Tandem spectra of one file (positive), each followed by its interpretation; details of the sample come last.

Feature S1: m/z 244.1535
Abundant (>30%): [85.0291 [C4H5O2+ (loss of C8H17NO2)]]
Less abundant (10-30%): [144.1020 [C7H14NO2+ (loss of C5H8O2)] 185.0785 244.1517 [C12H22NO4+ precursor]]
Low abundance (<10%): [84.0807 [C5H10N+ (loss of C7H12O4)] 86.0962 [C5H12N+ (loss of C7H10O4)] 141.1028]
Lipid: CAR 5:1 (C12H21NO4, [M+H]+). Observed at 52 s.

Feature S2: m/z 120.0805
Abundant (>30%): [77.0395 [C6H5+ (loss of C2H5N)] 91.0546 [C7H7+ (loss of CH3N)] 95.0494 103.0541 [C8H7+ (loss of NH3)] 105.0449]
Less abundant (10-30%): [102.0463 104.0572 118.0638 120.0797 [C8H10N+ precursor]]
Low abundance (<10%): [106.0481]
The ion is C8H10N+. Estimated probability 1.00. Observed at 32 s.

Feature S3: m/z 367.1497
Abundant (>30%): [146.0595 [C9H8NO+] 156.0789 188.0701 [C11H10NO2+ (loss of C6H13NO5)] 229.0964 [C13H13N2O2+ (loss of C4H10O5)]]
Less abundant (10-30%): [130.0649 [C9H8N+] 132.0788 144.0803 [C10H10N+] 168.0822 170.0592 [C11H8NO+ (loss of C6H15NO6)] 218.0661 [C8H12NO6+ (loss of C9H11NO)] 258.1115 [C15H16NO3+ (loss of C2H7NO4)] 276.1229 [C15H18NO4+ (loss of C2H5NO3)] 303.1311 332.1116 [C17H18NO6+ (loss of H2O + NH3)]]
Low abundance (<10%): [118.0643 [C8H8N+] 147.0630 172.0584 202.0759]
[M+H]+ of C17H22N2O7. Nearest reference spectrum 1-beta-D-Glucopyranosyl-L-tryptophan, NC(Cc1cn(C2OC(CO)C(O)C(O)C2O)c2ccccc12)C(=O)O; the fit is partial, so an isomer is as likely. Observed at 54 s.

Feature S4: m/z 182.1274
Abundant (>30%): [124.0493 [C5H6N3O+ (loss of C4H10)] 139.0730]
Less abundant (10-30%): [126.0659 [C5H8N3O+ (loss of C4H8)] 138.0641 140.0799 182.1272 [C9H16N3O+ precursor]]
Low abundance (<10%): [152.0835]
C9H16N3O+; most likely C9H15N3O as [M+H]+. No structure assigned. Estimated probability 0.98. Observed at 195 s.

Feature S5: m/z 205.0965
Abundant (>30%): [118.0648 [C8H8N+ (loss of C3H5NO2)] 132.0803 [C9H10N+ (loss of C2H3NO2)] 143.0721 144.0798 [C10H10N+ (loss of CH3NO2)] 146.0595 [C9H8NO+ (loss of C2H5NO)]]
Less abundant (10-30%): [115.0539 [C9H7+ (loss of C2H6N2O2)] 117.0585 130.0647 [C9H8N+ indolylmethyl (quinolinium)] 142.0645 [C10H8N+ (loss of CH5NO2)] 159.0912 [C10H11N2+ tryptophan immonium] 170.0594 [C11H8NO+ (loss of H2O + NH3)] 188.0697 [C11H10NO2+ (loss of NH3)]]
Low abundance (<10%): [91.0547 [C7H7+ (loss of C4H6N2O2)] 119.0681 147.0624 155.0594]
Tryptophan, C11H12N2O2, [M+H]+, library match (level 2). SMILES OC(=O)C(N)Cc1c[nH]c2ccccc12. Observed at 55 s.

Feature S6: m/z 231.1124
Abundant (>30%): [143.0728 158.0961 [C11H12N+ (loss of C2H3NO2)]]
Less abundant (10-30%): [130.0656 [C9H8N+ indolylmethyl (quinolinium)] 144.0784 146.0585 [C9H8NO+ (loss of C4H7NO)] 154.0633 156.0802 [C11H10N+ (loss of C2H5NO2)] 168.0804 [C12H10N+ (loss of CH5NO2)]]
Low abundance (<10%): [118.0649 [C8H8N+ (loss of C5H7NO2)] 142.0557 155.0682 157.0859 159.0973 167.0722 169.0865 214.0875 [C13H12NO2+ (loss of NH3)]]
Neutral formula C13H14N2O2 ([M+H]+); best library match Tetrahydroharman-3-carboxylic acid, SMILES CC1NC(C(=O)O)Cc2c1[nH]c1ccccc21. (Alkaloids and derivatives > Harmala alkaloids). Observed at 114 s.

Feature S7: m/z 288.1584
Abundant (>30%): [135.0440 [C8H7O2+ methylenedioxybenzyl or methoxybenzoyl] 288.1583 [C17H22NO3+ precursor]]
Less abundant (10-30%): [138.0910 [C8H12NO+ (loss of C9H10O2)]]
Low abundance (<10%): [136.0476 139.0945]
C17H21NO3, seen as [M+H]+. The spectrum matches Piperanine, O=C(C=CCCc1ccc2c(c1)OCO2)N1CCCCC1 (MSI level 2). Belongs to Organoheterocyclic compounds / Benzodioxoles. Observed at 356 s.

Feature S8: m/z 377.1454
Abundant (>30%): [243.0868]
Less abundant (10-30%): [172.0863 [C10H10N3+] 244.0889 377.1455 [C17H21N4O6+ precursor]]
Low abundance (<10%): [165.1020 193.0958 200.0812 [C11H10N3O+ (loss of C6H11NO5)] 216.0752]
Formula C17H20N4O6, ion [M+H]+. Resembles Riboflavin (c12cc(C)c(C)cc1nc1c(O)nc(=O)nc-1n2CC(O)C(O)C(O)CO) but not peak for peak; possibly an isomer. Observed at 198 s.

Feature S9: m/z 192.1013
Abundant (>30%): [134.0586 [C8H8NO+ (loss of C3H6O)] 150.0912 [C9H12NO+ (loss of C2H2O)] 192.1020 [C11H14NO2+ precursor]]
Less abundant (10-30%): [107.0724 108.0793 [C7H10N+ (loss of C4H4O2)] 149.0826]
Low abundance (<10%): [106.0650 [C7H8N+ (loss of C4H6O2)] 107.0501 [C7H7O+ (loss of C4H7NO)] 122.0937 130.0656 [C9H8N+ (loss of C2H6O2)] 132.0801 [C9H10N+ (loss of C2H4O2)] 135.0436 [C8H7O2+ (loss of C3H7N)] 148.0697 151.0933 174.0907 [C11H12NO+ (loss of H2O)] 181.0741 190.0869]
The ion is C11H14NO2+. Likely class: Pyridines and derivatives. Estimated probability 1.00. Observed at 163 s.

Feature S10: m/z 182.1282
Abundant (>30%): [124.0503 [C5H6N3O+ (loss of C4H10)] 139.0733]
Less abundant (10-30%): [126.0647 [C5H8N3O+ (loss of C4H8)] 140.0801 182.1280 [C9H16N3O+ precursor]]
Low abundance (<10%): [112.1109 [C7H14N+ (loss of C2H2N2O)] 125.0552 138.0645]
C9H16N3O+; most likely C9H15N3O as [M+H]+. No structure assigned. Estimated probability 0.98. Observed at 183 s.

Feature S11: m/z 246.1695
Abundant (>30%): [85.0289 [C4H5O2+ (loss of C8H19NO2)]]
Less abundant (10-30%): [130.0650 [C9H8N+ (loss of C3H16O4)] 144.0999 246.1685 [C12H24NO4+ precursor]]
Low abundance (<10%): [86.0983]
The ion is C12H24NO4+. Estimated probability 0.92. Observed at 109 s.

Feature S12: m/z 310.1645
Abundant (>30%): [251.0904 [C13H15O5+ (loss of C3H9N)]]
Less abundant (10-30%): [175.0386 207.0642 [C11H11O4+ (loss of C5H13NO)] 252.0936]
Low abundance (<10%): [147.0436 [C9H7O2+ coumaroyl acylium]]
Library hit: Sinapine; C16H24NO5; [M]+; [N+](C)(C)(C)CCOC(=O)C=Cc1cc(OC)c(O)c(OC)c1. Compound class: Phenylpropanoids and polyketides > Cinnamic acids and derivatives. Observed at 186 s.

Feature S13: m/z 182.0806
Abundant (>30%): [91.0547 [C7H7+ benzyl/tropylium] 95.0496 [C6H7O+ (loss of C3H5NO2)] 119.0486 [C8H7O+ (loss of CH5NO2)] 123.0438 [C7H7O2+ (loss of C2H5NO)] 136.0753 [C8H10NO+ tyrosine immonium]]
Less abundant (10-30%): [105.0448 107.0496 [C7H7O+ hydroxybenzyl]]
Low abundance (<10%): [92.0581 103.0542 [C8H7+ (loss of CH5NO3)] 109.0650 [C7H9O+ (loss of C2H3NO2)] 118.0647 [C8H8N+ (loss of CH2O2 + H2O)] 120.0530 137.0761 137.1077 147.0444 [C9H7O2+ (loss of H2O + NH3)]]
Putatively Tyrosine (C9H11NO3, [M+H]+): NC(Cc1ccc(O)cc1)C(=O)O. (Organic acids and derivatives / Carboxylic acids and derivatives). Observed at 21 s.

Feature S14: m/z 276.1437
Abundant (>30%): [86.0968 [C5H12N+ (loss of C7H10O6)] 132.1018 [C6H14NO2+ (loss of C6H8O4)] 230.1378 [C11H20NO4+ (loss of CH2O2)]]
Less abundant (10-30%): [98.0605 [C5H8NO+ (loss of C7H14O5)] 144.0650 [C6H10NO3+ (loss of C6H12O3)] 161.0677 212.1268 [C11H18NO3+ (loss of CH2O2 + H2O)] 258.1333 [C12H20NO5+ (loss of H2O)]]
Low abundance (<10%): [85.0304 86.0633 87.1005 112.0398 [C5H6NO2+ (loss of C7H16O4)] 126.0566 128.1080 [C7H14NO+ (loss of C5H8O5)] 140.0807 145.0713 231.1420 276.1466 [C12H22NO6+ precursor]]
The ion is C12H22NO6+. Likely class: Carboxylic acids and derivatives. Estimated probability 0.98. Observed at 25 s.

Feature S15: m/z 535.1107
Abundant (>30%): [344.0530 359.0750 [C18H15O8+ (loss of C6H8O6)] 360.0803]
Less abundant (10-30%): [285.0738 [C16H13O5+] 286.0782]
Low abundance (<10%): [86.0957 120.0786 345.0594 [C17H13O8+ (loss of C7H10O6)] 346.0595 361.0833 535.1158]
C24H23O14+; most likely C24H22O14 as [M+H]+. No structure assigned. Likely class: Flavonoids. Estimated probability 0.97. Observed at 287 s.
Structure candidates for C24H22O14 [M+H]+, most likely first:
COc1cc(-c2oc3cc4c(c(O)c3c(=O)c2OC)OCO4)ccc1OC1OC(C(=O)O)C(O)C(O)C1O 13%
not listed 87%

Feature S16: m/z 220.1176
Abundant (>30%): [90.0557 [C3H8NO2+ (loss of C6H10O3)] 95.0503 98.0238 [C4H4NO2+ (loss of C5H14O3)] 124.0754 [C7H10NO+ (loss of C2H8O4)] 142.0852 [C7H12NO2+ (loss of C2H6O3)] 184.0960 [C9H14NO3+ (loss of 2 H2O)]]
Less abundant (10-30%): [96.0807 [C6H10N+ (loss of C3H8O5)] 130.0637 [C9H8N+ (loss of H10O5)] 132.0451 [C8H6NO+ (loss of CH12O4)] 158.0577 202.1065 [C9H16NO4+ (loss of H2O)]]
Low abundance (<10%): [70.0301 85.0656 [C5H9O+ (loss of C4H9NO4)] 112.0774 113.0592 [C6H9O2+ (loss of C3H9NO3)] 125.0779 174.1055 220.1183 [C9H18NO5+ precursor]]
pantothenic acid, CC(C)(CO)C(O)C(=O)NCCC(=O)O; C9H17NO5, [M+H]+. No standard was run. Likely class: Organooxygen compounds. Estimated probability 0.91. Observed at 37 s.
Structure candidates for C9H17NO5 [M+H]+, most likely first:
pantothenic acid, CC(C)(CO)C(O)C(=O)NCCC(=O)O 91%
not listed 9%

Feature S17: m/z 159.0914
Abundant (>30%): [115.0547 [C9H7+ (loss of CH4N2)] 117.0571 130.0635 132.0802 [C9H10N+ (loss of HCN)]]
Less abundant (10-30%): [116.0504 [C8H6N+ (loss of C2H5N)] 131.0698 140.0485 142.0647 [C10H8N+ (loss of NH3)] 159.0901 [C10H11N2+ precursor]]
Low abundance (<10%): [105.0721 118.0625 133.0848 143.0666 157.0771]
C10H11N2+; most likely C10H10N2 as [M+H]+. No structure assigned. Likely class: Indoles and derivatives. Estimated probability 0.94. Observed at 57 s.
Structure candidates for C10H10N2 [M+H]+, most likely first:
1,2,3,4-tetrahydropyrrolo[2,3-b]indole, c1ccc2c3c([nH]c2c1)NCC3 39%
3-(aziridin-2-yl)-1H-indole, c1ccc2c(C3CN3)c[nH]c2c1 10%
2-(1H-indol-3-yl)ethanimine, N=CCc1c[nH]c2ccccc12 6%
not listed 45%

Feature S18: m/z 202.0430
Abundant (>30%): [175.0317 [C9H7N2S+ (loss of HCN)] 202.0423 [C10H8N3S+ precursor]]
Less abundant (10-30%): [131.0580]
Low abundance (<10%): [176.0348]
Putatively Thiabendazole (C10H7N3S, [M+H]+): c1scnc1-c1nc2ccccc2[nH]1. Observed at 131 s.

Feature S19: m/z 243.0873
Abundant (>30%): [145.0758 [C9H9N2+ (loss of C3H2N2O2)] 170.0714 [C10H8N3+ (loss of C2H3NO2)] 172.0855 [C10H10N3+ (loss of C2HNO2)] 198.0651 [C11H8N3O+ (loss of CH3NO)] 216.0764 [C11H10N3O2+ (loss of HCN)] 243.0877 [C12H11N4O2+ precursor]]
Less abundant (10-30%): [130.0641 [C9H8N+ (loss of C3H3N3O2)] 173.0902 199.0688 200.0831 [C11H10N3O+ (loss of HNCO)]]
Low abundance (<10%): [118.0646 [C8H8N+ (loss of C4H3N3O2)] 155.0618 190.0957 197.0848 217.0770]
C12H10N4O2, seen as [M+H]+. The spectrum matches lumichrome, Cc1cc2nc3[nH]c(=O)[nH]c(=O)c3nc2cc1C (MSI level 2). Observed at 241 s.

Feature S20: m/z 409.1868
Abundant (>30%): [188.0697 [C11H10NO2+]]
Less abundant (10-30%): [146.0593 [C9H8NO+] 189.0735 205.0963 [C11H13N2O2+]]
Low abundance (<10%): [159.0910 [C10H11N2+]]
The ion is C22H25N4O4+. Estimated probability 0.99. Observed at 57 s.
Structure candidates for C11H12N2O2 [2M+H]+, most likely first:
Tryptophan, NC(Cc1c[nH]c2ccccc12)C(=O)O 30%
not listed 70%

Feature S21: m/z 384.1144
Abundant (>30%): [252.0724 [C9H10N5O4+ (loss of C5H8O4)]]
Less abundant (10-30%): [136.0612 162.0771 188.0564 192.0508 206.0659 234.0612]
Low abundance (<10%): [253.0708]
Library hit: S-N6-succinyladenosine; C14H17N5O8; [M+H]+; C1(O)C(CO)OC(n2cnc3c(NC(CC(=O)O)C(=O)O)ncnc32)C1O. Belongs to Purine nucleosides. Observed at 44 s.

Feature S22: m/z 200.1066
Abundant (>30%): [109.0519 200.1069 [C13H14NO+ precursor]]
Less abundant (10-30%): [106.0653 [C7H8N+ (loss of C6H6O)] 107.0733 108.0453 [C6H6NO+ (loss of C7H8)] 185.0836]
Low abundance (<10%): [110.0537 155.0847 [C12H11+ (loss of CH3NO)] 167.0741 198.0910]
C13H14NO+; most likely C13H13NO as [M+H]+. No structure assigned. Likely class: Benzene and substituted derivatives. Estimated probability 0.98. Observed at 335 s.

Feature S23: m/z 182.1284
Abundant (>30%): [138.0653 [C6H8N3O+ (loss of C3H8)] 152.0818 [C7H10N3O+ (loss of C2H6)] 153.0888]
Less abundant (10-30%): [126.0666 [C5H8N3O+ (loss of C4H8)] 182.1276 [C9H16N3O+ precursor]]
Low abundance (<10%): [81.0702 [C6H9+ (loss of C3H7N3O)] 112.1119 [C7H14N+ (loss of C2H2N2O)] 135.0462 139.0691 154.0928 167.1038]
C9H16N3O+; most likely C9H15N3O as [M+H]+. No structure assigned. Estimated probability 0.99. Observed at 191 s.

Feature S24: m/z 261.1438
Abundant (>30%): [84.0451 [C4H6NO+ (loss of C7H15NO4)] 86.0969 [C5H12N+ (loss of C6H9NO5)] 130.0494 [C5H8NO3+ (loss of C6H13NO2)]]
Less abundant (10-30%): [132.1009 [C6H14NO2+ (loss of C5H7NO3)] 170.1165 [C9H16NO2+ (loss of C2H5NO3)] 198.1121 [C10H16NO3+ (loss of CH5NO2)] 244.1174]
Low abundance (<10%): [85.0481 102.0551 142.0486 [C6H8NO3+ (loss of C5H13NO2)] 151.1251 152.1053 [C9H14NO+ (loss of C2H7NO4)]]
Putatively gamma-Glutamylleucine (C11H20N2O5, [M+H]+): CC(C)CC(NC(=O)CCC(N)C(=O)O)C(=O)O Regioisomers cannot be ruled out by MS2. Observed at 60 s.

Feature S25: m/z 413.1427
Abundant (>30%): [136.0621 [C5H6N5+ protonated adenine] 162.0406 281.0987 [C10H13N6O4+ (loss of C5H8O4)]]
Low abundance (<10%): [137.0644 163.0399 [C9H7O3+] 281.0590 282.0989]
Neutral formula C15H20N6O8 ([M+H]+); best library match N6-Threonylcarbamoyladenosine, SMILES CC(O)C(NC(=O)Nc1ncnc2c1ncn2C1OC(CO)C(O)C1O)C(=O)O. Observed at 146 s.

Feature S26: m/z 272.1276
Abundant (>30%): [135.0452 201.0542 [C12H9O3+ (loss of C4H9N)]]
Less abundant (10-30%): [115.0546 [C9H7+ (loss of C7H11NO3)] 143.0490 [C10H7O+ (loss of C6H11NO2)] 159.0424 171.0441 [C11H7O2+ (loss of C5H11NO)] 202.0558 272.1281 [C16H18NO3+ precursor]]
Low abundance (<10%): [116.0558 173.0578]
Piperyline, C16H17NO3, [M+H]+, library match (level 2). SMILES O=C(C=CC=Cc1ccc2c(c1)OCO2)N1CCCC1. Observed at 336 s.

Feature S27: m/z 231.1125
Abundant (>30%): [143.0725 158.0961 [C11H12N+ (loss of C2H3NO2)] 168.0797 [C12H10N+ (loss of CH5NO2)]]
Less abundant (10-30%): [130.0638 [C9H8N+ indolylmethyl (quinolinium)] 144.0792 [C10H10N+ (loss of C3H5NO2)] 154.0647 [C11H8N+ (loss of C2H7NO2)] 156.0800 [C11H10N+ (loss of C2H5NO2)] 157.0872 159.0983]
Low abundance (<10%): [118.0666 127.0875 146.0604 [C9H8NO+ (loss of C4H7NO)] 155.1187 167.0716 169.0844 183.1112]
Putatively Tetrahydroharman-3-carboxylic acid (C13H14N2O2, [M+H]+): CC1NC(C(=O)O)Cc2c1[nH]c1ccccc21. Observed at 160 s.

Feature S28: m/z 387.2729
Abundant (>30%): [205.1304 [C10H18N2NaO+ (loss of C10H18N2O)]]
Less abundant (10-30%): [178.1192 [C9H17NNaO+] 206.1339]
The ion is C20H36N4NaO2+. Estimated probability 0.98. Observed at 248 s.

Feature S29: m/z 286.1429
Abundant (>30%): [135.0434 [C8H7O2+ (loss of C9H13NO)] 201.0542 [C12H9O3+ (loss of C5H11N)]]
Less abundant (10-30%): [115.0540 [C9H7+ (loss of C8H13NO3)] 143.0485 [C10H7O+ (loss of C7H13NO2)] 171.0432 [C11H7O2+ (loss of C6H13NO)] 202.0575 286.1435 [C17H20NO3+ precursor]]
Low abundance (<10%): [151.0986 159.0433 [C10H7O2+ (loss of C7H13NO)] 173.0591 [C11H9O2+ (loss of C6H11NO)]]
Piperine, C17H19NO3, [M+H]+, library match (level 2). SMILES O=C(C=CC=Cc1ccc2c(c1)OCO2)N1CCCCC1. Observed at 361 s.

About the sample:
Source given for the study: food metagenome
Acquired on: maXis
Preparation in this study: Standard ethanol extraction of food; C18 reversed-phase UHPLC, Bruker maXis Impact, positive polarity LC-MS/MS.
Method: C18 RP-UHPLC, maXis Impact, positive LC-MS/MS
Material: Vegetable_curry
Extract: ethanol
Study: GFOP - Food - Plate13 complex
